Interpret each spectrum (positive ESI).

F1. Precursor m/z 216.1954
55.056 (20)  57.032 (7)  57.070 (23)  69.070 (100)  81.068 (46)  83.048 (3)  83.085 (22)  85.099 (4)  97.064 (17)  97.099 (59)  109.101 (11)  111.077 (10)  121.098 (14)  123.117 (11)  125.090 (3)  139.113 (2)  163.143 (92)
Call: Composition C12H26NO2+; not identified further. Estimated probability 1.00. RT = 18.2 min.
Peak assignments: 57.032 = C3H5O+; 57.070 = C4H9+; 69.070 = C5H9+; 81.068 = C6H9+; 83.085 = C6H11+; 85.099 = C6H13+; 97.064 = C6H9O+; 109.101 = C8H13+; 123.117 = C9H15+ (loss of C3H11NO2)

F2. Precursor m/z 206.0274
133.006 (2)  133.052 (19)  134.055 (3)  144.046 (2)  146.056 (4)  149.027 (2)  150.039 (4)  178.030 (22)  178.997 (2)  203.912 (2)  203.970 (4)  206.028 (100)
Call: Composition C10H8NO2S+; not identified further. Estimated probability 0.99. RT = 18.9 min.
Peak assignments: 144.046 = C9H6NO+ (loss of CH2OS); 150.039 = C8H8NS+ (loss of C2O2); 178.030 = C9H8NOS+ (loss of CO); 206.028 = precursor

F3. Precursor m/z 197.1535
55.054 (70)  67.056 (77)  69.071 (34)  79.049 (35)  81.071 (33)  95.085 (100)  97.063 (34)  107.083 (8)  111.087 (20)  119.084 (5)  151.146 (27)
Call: Composition C12H21O2+; not identified further. Estimated probability 1.00. RT = 19.6 min.
Peak assignments: 55.054 = C4H7+; 69.071 = C5H9+; 81.071 = C6H9+; 95.085 = C7H11+; 119.084 = C9H11+ (loss of C3H10O2); 151.146 = C11H19+ (loss of CH2O2)

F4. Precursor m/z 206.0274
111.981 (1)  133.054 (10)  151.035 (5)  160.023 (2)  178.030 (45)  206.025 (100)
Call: Composition C10H8NO2S+; not identified further. Estimated probability 0.99. RT = 18.5 min.
Peak assignments: 178.030 = C9H8NOS+ (loss of CO); 206.025 = precursor

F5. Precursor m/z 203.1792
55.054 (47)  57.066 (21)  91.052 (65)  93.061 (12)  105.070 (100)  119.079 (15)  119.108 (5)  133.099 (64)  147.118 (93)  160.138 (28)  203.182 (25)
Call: Composition C15H23+; not identified further. Estimated probability 0.98. RT = 19.0 min.
Peak assignments: 55.054 = C4H7+; 91.052 = C7H7+; 105.070 = C8H9+ (loss of C7H14); 147.118 = C11H15+ (loss of C4H8)

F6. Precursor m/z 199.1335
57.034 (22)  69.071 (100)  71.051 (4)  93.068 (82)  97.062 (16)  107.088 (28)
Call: Composition C11H19O3+; not identified further. Estimated probability 0.91. RT = 18.8 min.
Peak assignments: 57.034 = C3H5O+; 69.071 = C5H9+; 93.068 = C7H9+

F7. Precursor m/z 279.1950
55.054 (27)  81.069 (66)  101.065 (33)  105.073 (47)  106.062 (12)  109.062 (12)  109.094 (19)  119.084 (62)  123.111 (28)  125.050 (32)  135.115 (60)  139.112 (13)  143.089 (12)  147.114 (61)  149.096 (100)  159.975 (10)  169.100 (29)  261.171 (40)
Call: Composition C17H27O3+; not identified further. Estimated probability 0.91. RT = 20.0 min.
Peak assignments: 55.054 = C4H7+; 81.069 = C6H9+; 119.084 = C9H11+; 135.115 = C10H15+; 139.112 = C9H15O+; 149.096 = C10H13O+

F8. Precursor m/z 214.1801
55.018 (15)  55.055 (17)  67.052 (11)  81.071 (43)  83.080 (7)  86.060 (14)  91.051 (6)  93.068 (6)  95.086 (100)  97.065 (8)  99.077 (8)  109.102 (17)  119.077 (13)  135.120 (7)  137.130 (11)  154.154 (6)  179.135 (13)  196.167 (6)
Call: Composition C12H24NO2+; not identified further. Estimated probability 0.98. RT = 19.5 min.
Peak assignments: 55.018 = C3H3O+; 55.055 = C4H7+; 81.071 = C6H9+; 86.060 = C4H8NO+; 93.068 = C7H9+; 95.086 = C7H11+; 97.065 = C6H9O+; 109.102 = C8H13+

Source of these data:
Sample origin: Streptomyces sp.
Mass spectrometer: 6530A Q-TOF LC/MS
Preparation in this study: Bacterial extracts at 300 ng/uL, 2 uL injection, reverse phase C18 LC, positive electrospray ionization on an Agilent 6530A Q-TOF.
Study design: Extracts of environmental Streptomyces and Nocardia actinobacterial isolates from Mexico were profiled by LC-MS/MS for natural products discovery. The design is a survey of isolates without treatment groups.
Run details: latitude and longitude as deposited: 18.06 N, 89.48 W
Study: Mexican Actinobacterial Isolates
